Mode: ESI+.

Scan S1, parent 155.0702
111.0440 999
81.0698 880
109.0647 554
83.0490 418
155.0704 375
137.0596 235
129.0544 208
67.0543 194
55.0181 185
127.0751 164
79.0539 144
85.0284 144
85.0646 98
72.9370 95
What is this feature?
Level 3: related to the [M+H-H2O]+ ion of Monomethyl glutaric acid, COC(=O)CCCC(=O)O, with +C2H2 (+26.0157 Da). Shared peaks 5, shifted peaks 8. That gives C8H11O3+. Treat the relationship as a lead only. Retention time: 3.3 min.
Annotated peaks: m/z 55.0181 C3H3O+ | m/z 67.0543 C5H7+ | m/z 79.0539 C6H7+ | m/z 81.0698 C6H9+ | m/z 83.0490 C5H7O+ | m/z 85.0284 C4H5O2+ | m/z 109.0647 C7H9O+ | m/z 111.0440 C6H7O2+ | m/z 129.0544 C6H9O3+ | m/z 137.0596 C8H9O2+ | m/z 155.0704 C8H11O3+ precursor

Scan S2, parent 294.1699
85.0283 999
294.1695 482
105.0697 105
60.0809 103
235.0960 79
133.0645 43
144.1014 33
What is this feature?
Ion formula C16H24NO4+; adduct and structure open. Estimated probability 1.00. Retention time: 4.1 min.
Annotated peaks: m/z 60.0809 C3H10N+ | m/z 85.0283 C4H5O2+ | m/z 105.0697 C8H9+ | m/z 133.0645 C9H9O+ | m/z 235.0960 C13H15O4+ | m/z 294.1695 C16H24NO4+ precursor

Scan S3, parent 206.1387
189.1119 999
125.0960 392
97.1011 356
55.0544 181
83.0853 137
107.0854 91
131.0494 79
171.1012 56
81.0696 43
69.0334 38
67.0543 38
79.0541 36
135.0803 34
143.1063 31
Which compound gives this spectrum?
Likely formula C9H16O4 ([M+NH4]+, ion C9H20NO4+). Estimated probability 0.96. Retention time: 4.5 min.
Possible structures for C9H16O4 [M+NH4]+ (probability): Azelaic acid, O=C(O)CCCCCCCC(=O)O, p=28% | not listed, p=72%
Annotated peaks: m/z 55.0544 C4H7+ | m/z 81.0696 C6H9+ | m/z 83.0853 C6H11+ | m/z 97.1011 C7H13+ | m/z 107.0854 C8H11+ | m/z 125.0960 C8H13O+ | m/z 171.1012 C9H15O3+ | m/z 189.1119 C9H17O4+

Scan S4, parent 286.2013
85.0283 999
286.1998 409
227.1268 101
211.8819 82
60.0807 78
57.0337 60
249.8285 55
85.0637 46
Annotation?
Level 3: CAR 8:1 | C15H27NO4 | [M+H]+. Retention time: 4.7 min.
Annotated peaks: m/z 57.0337 C3H5O+ | m/z 60.0807 C3H10N+ | m/z 85.0283 C4H5O2+ | m/z 85.0637 C5H9O+ | m/z 227.1268 C12H19O4+ | m/z 286.1998 C15H28NO4+ precursor

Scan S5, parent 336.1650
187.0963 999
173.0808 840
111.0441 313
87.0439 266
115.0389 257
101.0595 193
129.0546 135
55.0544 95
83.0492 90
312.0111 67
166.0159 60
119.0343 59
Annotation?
Ion formula C14H26NO8+; adduct and structure open. Estimated probability 1.00. Retention time: 4.7 min.
Annotated peaks: m/z 55.0544 C4H7+ | m/z 83.0492 C5H7O+ | m/z 87.0439 C4H7O2+ | m/z 101.0595 C5H9O2+ | m/z 111.0441 C6H7O2+ | m/z 115.0389 C5H7O3+ | m/z 119.0343 C4H7O4+ | m/z 129.0546 C6H9O3+ | m/z 173.0808 C8H13O4+ | m/z 187.0963 C9H15O4+

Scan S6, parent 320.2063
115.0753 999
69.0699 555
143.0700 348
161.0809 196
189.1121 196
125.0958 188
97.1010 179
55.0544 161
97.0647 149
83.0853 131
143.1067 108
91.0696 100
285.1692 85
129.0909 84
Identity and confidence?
Ion formula C15H30NO6+; adduct and structure open. Estimated probability 1.00. Retention time: 5.6 min.
Annotated peaks: m/z 55.0544 C4H7+ | m/z 69.0699 C5H9+ | m/z 83.0853 C6H11+ | m/z 97.0647 C6H9O+ | m/z 97.1010 C7H13+ | m/z 115.0753 C6H11O2+ | m/z 125.0958 C8H13O+ | m/z 129.0909 C7H13O2+ | m/z 143.0700 C7H11O3+ | m/z 143.1067 C8H15O2+ | m/z 161.0809 C7H13O4+ | m/z 189.1121 C9H17O4+ | m/z 285.1692 C15H25O5+

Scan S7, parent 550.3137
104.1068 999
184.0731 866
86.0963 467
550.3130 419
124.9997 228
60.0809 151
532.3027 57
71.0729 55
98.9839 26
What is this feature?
Ion formula C26H49NO9P+; adduct and structure open. Estimated probability 0.93. Retention time: 6.0 min.
Annotated peaks: m/z 60.0809 C3H10N+ | m/z 86.0963 C5H12N+ | m/z 104.1068 C5H14NO+ | m/z 124.9997 C2H6O4P+ | m/z 184.0731 C5H15NO4P+ | m/z 532.3027 C26H47NO8P+ | m/z 550.3130 C26H49NO9P+ precursor

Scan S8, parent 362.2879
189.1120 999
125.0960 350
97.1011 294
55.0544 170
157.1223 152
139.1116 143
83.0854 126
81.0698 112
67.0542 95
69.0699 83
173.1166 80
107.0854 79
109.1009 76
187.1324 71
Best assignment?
Likely formula C19H36O5 ([M+NH4]+, ion C19H40NO5+). Estimated probability 0.91. Retention time: 6.4 min.
Possible structures for C19H36O5 [M+NH4]+ (probability): 9-(10-hydroxydecoxy)-9-oxononanoic acid, O=C(O)CCCCCCCC(=O)OCCCCCCCCCCO, p=44% | 10-(9-hydroxynonoxy)-10-oxodecanoic acid, O=C(O)CCCCCCCCC(=O)OCCCCCCCCCO, p=9% | O=C(O)CCCCCCCCCOC(=O)CCCCCCCCO (in silico), p=3% | not listed, p=44%
Annotated peaks: m/z 55.0544 C4H7+ | m/z 67.0542 C5H7+ | m/z 69.0699 C5H9+ | m/z 81.0698 C6H9+ | m/z 83.0854 C6H11+ | m/z 97.1011 C7H13+ | m/z 107.0854 C8H11+ | m/z 109.1009 C8H13+ | m/z 125.0960 C8H13O+ | m/z 139.1116 C9H15O+ | m/z 157.1223 C9H17O2+ | m/z 173.1166 C9H17O3+ | m/z 187.1324 C10H19O3+ | m/z 189.1120 C9H17O4+

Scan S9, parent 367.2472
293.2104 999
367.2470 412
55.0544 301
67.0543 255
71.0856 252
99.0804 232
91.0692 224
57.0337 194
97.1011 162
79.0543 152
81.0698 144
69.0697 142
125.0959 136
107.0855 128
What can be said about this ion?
Ion formula C21H35O5+; adduct and structure open. Estimated probability 0.96. Retention time: 6.7 min.
Annotated peaks: m/z 55.0544 C4H7+ | m/z 57.0337 C3H5O+ | m/z 67.0543 C5H7+ | m/z 69.0697 C5H9+ | m/z 71.0856 C5H11+ | m/z 79.0543 C6H7+ | m/z 81.0698 C6H9+ | m/z 97.1011 C7H13+ | m/z 99.0804 C6H11O+ | m/z 107.0855 C8H11+ | m/z 125.0959 C8H13O+ | m/z 293.2104 C18H29O3+ | m/z 367.2470 C21H35O5+ precursor

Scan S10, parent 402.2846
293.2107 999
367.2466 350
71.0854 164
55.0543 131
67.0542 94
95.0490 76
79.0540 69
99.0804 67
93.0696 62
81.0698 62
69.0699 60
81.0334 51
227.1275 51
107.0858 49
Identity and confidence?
Likely formula C21H36O6 ([M+NH4]+, ion C21H40NO6+). Estimated probability 0.94. Retention time: 6.8 min.
Annotated peaks: m/z 55.0543 C4H7+ | m/z 67.0542 C5H7+ | m/z 69.0699 C5H9+ | m/z 71.0854 C5H11+ | m/z 79.0540 C6H7+ | m/z 81.0334 C5H5O+ | m/z 81.0698 C6H9+ | m/z 93.0696 C7H9+ | m/z 95.0490 C6H7O+ | m/z 99.0804 C6H11O+ | m/z 107.0858 C8H11+ | m/z 227.1275 C12H19O4+ | m/z 293.2107 C18H29O3+ | m/z 367.2466 C21H35O5+

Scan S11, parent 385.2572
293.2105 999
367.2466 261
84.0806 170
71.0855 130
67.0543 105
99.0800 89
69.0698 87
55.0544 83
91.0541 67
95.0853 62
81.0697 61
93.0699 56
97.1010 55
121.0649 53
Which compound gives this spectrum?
Level 4: C21H36O6 | [M+H]+. Retention time: 6.8 min.
Annotated peaks: m/z 55.0544 C4H7+ | m/z 67.0543 C5H7+ | m/z 69.0698 C5H9+ | m/z 71.0855 C5H11+ | m/z 81.0697 C6H9+ | m/z 91.0541 C7H7+ | m/z 93.0699 C7H9+ | m/z 95.0853 C7H11+ | m/z 97.1010 C7H13+ | m/z 99.0800 C6H11O+ | m/z 121.0649 C8H9O+ | m/z 293.2105 C18H29O3+ | m/z 367.2466 C21H35O5+

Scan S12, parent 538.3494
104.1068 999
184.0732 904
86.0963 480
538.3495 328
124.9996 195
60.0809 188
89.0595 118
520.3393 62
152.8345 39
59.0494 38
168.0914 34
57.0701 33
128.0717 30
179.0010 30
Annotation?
Lipid LPC 18:1;O (C26H52NO8P, [M+H]+); chains and positions are not fixed. Estimated probability 0.90. Retention time: 6.9 min.
Annotated peaks: m/z 60.0809 C3H10N+ | m/z 86.0963 C5H12N+ | m/z 89.0595 C4H9O2+ | m/z 104.1068 C5H14NO+ | m/z 124.9996 C2H6O4P+ | m/z 184.0732 C5H15NO4P+ | m/z 520.3393 C26H51NO7P+ | m/z 538.3495 C26H53NO8P+ precursor

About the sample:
Sample origin: Mus musculus
Mass spectrometer: Q Exactive
Preparation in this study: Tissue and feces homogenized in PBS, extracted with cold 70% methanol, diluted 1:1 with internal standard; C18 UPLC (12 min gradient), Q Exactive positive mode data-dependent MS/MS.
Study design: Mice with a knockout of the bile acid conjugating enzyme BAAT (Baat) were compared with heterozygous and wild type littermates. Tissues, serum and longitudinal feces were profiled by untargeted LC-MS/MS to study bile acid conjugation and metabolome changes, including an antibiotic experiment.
This injection: material: blood serum; extract: 70% methanol; genotype: Baat knockout
Project: BAAT knockout mouse metabolome
Accession: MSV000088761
